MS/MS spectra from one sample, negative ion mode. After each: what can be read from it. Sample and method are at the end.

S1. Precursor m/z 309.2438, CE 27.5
>60% | 309.244 [C19H33O3- (precursor)] 277.217 [C18H29O2- (CH4O lost)]
5-25% | 59.014 [C2H3O2-]
<5% | 100.871 96.960
What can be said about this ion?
Likely formula C19H34O3 ([M-H]-, ion C19H33O3-). Estimated probability 0.93.

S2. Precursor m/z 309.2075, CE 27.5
>60% | 309.208 [C18H29O4- (precursor)]
25-60% | 291.197 [C18H27O3- (H2O lost)] 171.103 [C9H15O3-] 155.108 [C9H15O2-] 137.097 [C9H13O-] 83.050 [C5H7O-]
5-25% | 263.202 [C17H27O2- (CH2O2 lost)] 211.134 [C12H19O3- (C6H10O lost)] 193.123 [C12H17O2-] 153.092 [C9H13O2-] 139.113 [C9H15O-] 84.022 80.027 [C5H4O-•]
<5% | 167.107 [C10H15O2-]
Identity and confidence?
Composition C18H29O4-; not identified further. Estimated probability 1.00.

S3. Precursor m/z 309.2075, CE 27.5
>60% | 291.197 [C18H27O3- (H2O lost)]
25-60% | 309.207 [C18H29O4- (precursor)] 209.119 [C12H17O3-]
5-25% | 265.218 [C17H29O2- (CO2 lost)] 247.206 [C17H27O- (CH2O3 lost)] 167.108 [C10H15O2-] 165.129 [C11H17O-] 163.113 [C11H15O-] 139.113 [C9H15O-] 125.097 [C8H13O-] 83.014 [C4H3O2-]
<5% | 97.066 83.050 81.035
What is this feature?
Composition C18H29O4-; not identified further. Estimated probability 1.00.

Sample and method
Source given for the study: Astragalus membranaceus
Acquired on: Q Exactive
Study: Reference metabolome of Astragalus membranaceus, several tissues, redundant spectra removed
